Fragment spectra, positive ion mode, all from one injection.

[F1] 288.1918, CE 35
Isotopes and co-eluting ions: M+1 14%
strong (>30%): 72.0812 [C4H10N+] 86.0969 [C5H12N+] 185.1657 [C10H21N2O+]
medium (5-30%): 58.9400 69.0701 [C5H9+] 89.0665 111.1172 [C8H15+] 175.1082 [C7H15N2O3+] 213.1609 [C11H21N2O2+ (loss of C2H5NO2)]
Ion C13H26N3O4+, likely [M+H]+ of C13H25N3O4; structure open. Class: Polypeptides. Observed at 284 s.
Candidates for C13H25N3O4 [M+H]+, with the chance of each: Ile-Val-Gly, CCC(C)C(N)C(=O)NC(C(=O)NCC(=O)O)C(C)C: 0.43; Val-Ile-Gly, CCC(C)C(NC(=O)C(N)C(C)C)C(=O)NCC(=O)O: 0.04; other: 0.53

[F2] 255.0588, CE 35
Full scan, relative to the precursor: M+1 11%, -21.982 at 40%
strong (>30%): 57.0701 [C4H9+] 69.0702 [C5H9+] 81.0702 [C6H9+] 83.0859 [C6H11+] 255.0596 [C8H12N2NaO6+ (precursor)]
medium (5-30%): 82.0547 84.9601 95.0857 [C7H11+] 97.1014 102.0999 116.9481 130.1597 225.0438 226.7963
Composition C8H12N2NaO6+; not identified further. Class: Carboxylic acids and derivatives. This ion alone may not settle the call. Observed at 285 s.

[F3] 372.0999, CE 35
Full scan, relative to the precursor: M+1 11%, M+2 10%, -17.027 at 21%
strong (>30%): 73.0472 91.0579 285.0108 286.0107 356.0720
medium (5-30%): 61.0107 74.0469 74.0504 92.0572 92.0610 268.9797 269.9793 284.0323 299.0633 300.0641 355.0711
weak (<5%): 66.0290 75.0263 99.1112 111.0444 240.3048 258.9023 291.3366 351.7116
No annotation. Observed at 286 s.

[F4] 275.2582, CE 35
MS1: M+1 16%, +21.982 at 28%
strong (>30%): 57.0702 [C4H9+] 59.0495 [C3H7O+] 71.0859 [C5H11+] 85.1016 [C6H13+]
medium (5-30%): 69.0701 [C5H9+]
weak (<5%): 83.0857 97.1016 117.0912 [C6H13O2+]
Ion C16H35O3+, likely [M+H]+ of C16H34O3; structure open. Observed at 286 s.
Candidates for C16H34O3 [M+H]+, with the chance of each: 1-(1-decoxypropan-2-yloxy)propan-2-ol, CCCCCCCCCCOCC(C)OCC(C)O: 0.11; CC(C)CCCC(C)CCOCC(C)OCC(C)O (in silico): 0.08; other: 0.81

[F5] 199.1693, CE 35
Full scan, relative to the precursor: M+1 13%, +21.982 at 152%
strong (>30%): 69.0703 [C5H9+] 111.1173 [C8H15+ (loss of C4H8O2)]
medium (5-30%): 55.0546 [C4H7+] 57.0701 [C4H9+] 74.0967 83.0858 [C6H11+]
weak (<5%): 67.0544 71.0494 79.0545 81.0702 84.9599 91.0547 168.9747 174.9852 176.1061 184.9697
Composition C12H23O2+; not identified further. Observed at 287 s.

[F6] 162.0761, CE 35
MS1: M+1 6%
strong (>30%): 73.0288 [C3H5O2+ (loss of C3H7NO2)]
medium (5-30%): 70.0656 [C4H8N+ (loss of C2H4O4)] 116.0712 [C5H10NO2+ (loss of CH2O2)]
weak (<5%): 162.0765 [C6H12NO4+ (precursor)]
Composition C6H12NO4+; not identified further. Observed at 287 s.

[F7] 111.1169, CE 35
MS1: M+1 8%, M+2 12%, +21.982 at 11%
strong (>30%): 55.0545 [C4H7+ (loss of C4H8)] 69.0701 [C5H9+ (loss of C3H6)] 91.0547 93.0704 95.0495
Composition C8H15+; not identified further. Observed at 287 s.

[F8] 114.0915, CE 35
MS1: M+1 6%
strong (>30%): 114.0918 [C6H12NO+ (precursor)]
medium (5-30%): 55.0545 [C4H7+ (loss of C2H5NO)] 69.0702 [C5H9+ (loss of CH3NO)] 79.0547 [C6H7+ (loss of H2O + NH3)] 96.0812 [C6H10N+ (loss of H2O)]
weak (<5%): 52.0526 55.0182 [C3H3O+ (loss of C3H9N)] 67.0545 [C5H7+ (loss of CH5NO)] 80.1066 97.0652 [C6H9O+ (loss of NH3)]
Composition C6H12NO+; not identified further. Observed at 288 s.

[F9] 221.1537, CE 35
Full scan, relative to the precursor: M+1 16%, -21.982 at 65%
strong (>30%): 55.0546 [C4H7+] 57.0702 [C4H9+] 67.0547 [C5H7+] 69.0703 [C5H9+] 81.0703 [C6H9+] 83.0860 [C6H11+] 91.0547 [C7H7+] 107.0860 [C8H11+] 109.1016 [C8H13+] 111.0809 [C7H11O+] 119.0860 [C9H11+] 121.0653 [C8H9O+] 133.1016 [C10H13+ (loss of C4H8O2)] 137.0966 [C9H13O+ (loss of C5H8O)] 153.0915 [C9H13O2+ (loss of C5H8)] 165.0916 [C10H13O2+ (loss of C4H8)] 175.1488 [C13H19+ (loss of CH2O2)] 193.1594 [C13H21O+ (loss of CO)]
medium (5-30%): 59.0494 [C3H7O+] 79.0545 [C6H7+] 83.0494 [C5H7O+] 93.0701 [C7H9+] 95.0858 [C7H11+] 105.0702 [C8H9+] 109.0651 [C7H9O+] 121.1017 [C9H13+] 123.0808 [C8H11O+ (loss of C6H10O)] 125.0967 [C8H13O+ (loss of C6H8O)] 134.1095 [C10H14+•] 135.0810 [C9H11O+ (loss of C5H10O)] 135.1172 [C10H15+ (loss of C4H6O2)] 137.0602 [C8H9O2+ (loss of C6H12)] 147.1170 [C11H15+ (loss of C3H6O2)] 151.1121 [C10H15O+ (loss of C4H6O)] 203.1438 [C14H19O+ (loss of H2O)] 221.1542 [C14H21O2+ (precursor)]
Composition C14H21O2+; not identified further. Observed at 288 s.

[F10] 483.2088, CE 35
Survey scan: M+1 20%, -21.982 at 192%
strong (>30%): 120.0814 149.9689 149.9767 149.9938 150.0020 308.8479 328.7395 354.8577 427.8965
Unassigned. Observed at 289 s.

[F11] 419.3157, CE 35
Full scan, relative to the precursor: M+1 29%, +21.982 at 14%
strong (>30%): 71.0860 [C5H11+] 85.1016 [C6H13+] 149.0239 [C8H5O3+]
medium (5-30%): 57.0702 [C4H9+] 167.0345 [C8H7O4+] 245.1935 253.1823
weak (<5%): 89.8611 135.8415 217.8384 241.8704
Formula C26H42O4 ([M+H]+), rings plus double bonds: 6. No structure assigned. Observed at 290 s.

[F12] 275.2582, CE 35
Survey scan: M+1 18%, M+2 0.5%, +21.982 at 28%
strong (>30%): 59.0495 [C3H7O+] 71.0859 [C5H11+] 85.1016 [C6H13+]
medium (5-30%): 57.0703 [C4H9+] 117.0914 [C6H13O2+]
weak (<5%): 69.0701 [C5H9+] 83.0859 135.1020
Ion C16H35O3+, likely [M+H]+ of C16H34O3; structure open. Observed at 291 s.
Candidates for C16H34O3 [M+H]+, with the chance of each: 1-(1-decoxypropan-2-yloxy)propan-2-ol, CCCCCCCCCCOCC(C)OCC(C)O: 0.11; CC(C)CCCC(C)CCOCC(C)OCC(C)O (in silico): 0.08; other: 0.81

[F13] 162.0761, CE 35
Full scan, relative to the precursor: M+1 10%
strong (>30%): 73.0288 [C3H5O2+ (loss of C3H7NO2)]
medium (5-30%): 70.0655 [C4H8N+ (loss of C2H4O4)] 116.0711 [C5H10NO2+ (loss of CH2O2)]
weak (<5%): 144.0661 162.0768 [C6H12NO4+ (precursor)]
Composition C6H12NO4+; not identified further. Observed at 292 s.

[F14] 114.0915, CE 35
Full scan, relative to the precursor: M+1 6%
strong (>30%): 114.0919 [C6H12NO+ (precursor)]
medium (5-30%): 69.0703 [C5H9+ (loss of CH3NO)] 79.0547 [C6H7+ (loss of H2O + NH3)] 96.0814 [C6H10N+ (loss of H2O)]
weak (<5%): 53.0745 55.0181 [C3H3O+ (loss of C3H9N)] 55.0544 [C4H7+ (loss of C2H5NO)] 67.0545 [C5H7+ (loss of CH5NO)] 68.0498 [C4H6N+ (loss of C2H6O)] 72.0809 [C4H10N+ (loss of C2H2O)] 73.0211 74.0151 86.9295 95.0496
Composition C6H12NO+; not identified further. Observed at 294 s.

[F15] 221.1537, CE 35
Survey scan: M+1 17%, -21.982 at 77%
strong (>30%): 55.0546 [C4H7+] 57.0702 [C4H9+] 67.0546 [C5H7+] 81.0702 [C6H9+] 83.0859 [C6H11+] 107.0860 [C8H11+] 109.1017 [C8H13+] 111.0811 [C7H11O+] 119.0860 [C9H11+] 121.0655 [C8H9O+] 137.0966 [C9H13O+ (loss of C5H8O)] 153.0918 [C9H13O2+ (loss of C5H8)] 165.0916 [C10H13O2+ (loss of C4H8)] 175.1487 [C13H19+ (loss of CH2O2)] 193.1593 [C13H21O+ (loss of CO)]
medium (5-30%): 58.0653 59.0494 [C3H7O+] 69.0701 [C5H9+] 79.0544 [C6H7+] 83.0494 [C5H7O+] 90.0552 91.0544 [C7H7+] 91.0585 93.0702 [C7H9+] 95.0857 [C7H11+] 105.0702 [C8H9+] 109.0650 [C7H9O+] 121.1015 [C9H13+] 123.0808 [C8H11O+ (loss of C6H10O)] 123.1170 [C9H15+ (loss of C5H6O2)] 133.1017 [C10H13+ (loss of C4H8O2)] 135.0808 [C9H11O+ (loss of C5H10O)] 135.1170 [C10H15+ (loss of C4H6O2)] 161.0967 [C11H13O+ (loss of C3H8O)] 203.1116 221.1548 [C14H21O2+ (precursor)]
Composition C14H21O2+; not identified further. Observed at 294 s.

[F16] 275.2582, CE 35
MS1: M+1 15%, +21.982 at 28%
strong (>30%): 59.0495 [C3H7O+] 71.0859 [C5H11+] 85.1016 [C6H13+]
medium (5-30%): 57.0702 [C4H9+] 117.0913 [C6H13O2+]
weak (<5%): 69.0701 83.0858 140.0710
Ion C16H35O3+, likely [M+H]+ of C16H34O3; structure open. Observed at 297 s.
Candidates for C16H34O3 [M+H]+, with the chance of each: 1-(1-decoxypropan-2-yloxy)propan-2-ol, CCCCCCCCCCOCC(C)OCC(C)O: 0.11; CC(C)CCCC(C)CCOCC(C)OCC(C)O (in silico): 0.08; other: 0.81

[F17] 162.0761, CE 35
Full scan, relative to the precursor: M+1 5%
strong (>30%): 73.0288 [C3H5O2+ (loss of C3H7NO2)]
medium (5-30%): 70.0655 [C4H8N+ (loss of C2H4O4)] 116.0711 [C5H10NO2+ (loss of CH2O2)]
weak (<5%): 162.0764 [C6H12NO4+ (precursor)]
Composition C6H12NO4+; not identified further. Observed at 297 s.

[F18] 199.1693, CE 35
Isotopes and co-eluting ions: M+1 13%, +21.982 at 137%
strong (>30%): 69.0703 [C5H9+] 111.1173 [C8H15+ (loss of C4H8O2)]
medium (5-30%): 55.0546 [C4H7+] 71.0495 [C4H7O+] 74.0966 83.0858 [C6H11+]
weak (<5%): 57.0702 [C4H9+] 67.0546 84.9601 95.0856 104.9483
Composition C12H23O2+; not identified further. Observed at 297 s.

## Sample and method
Species: Vibrio cholerae
Mass spectrometer: Thermo Fusion Orbitrap
Sample metadata: strain: N16961 background; material: bacterial cells; method: rp pos; sample source: Bacterial origin; factor: mutanat
Title: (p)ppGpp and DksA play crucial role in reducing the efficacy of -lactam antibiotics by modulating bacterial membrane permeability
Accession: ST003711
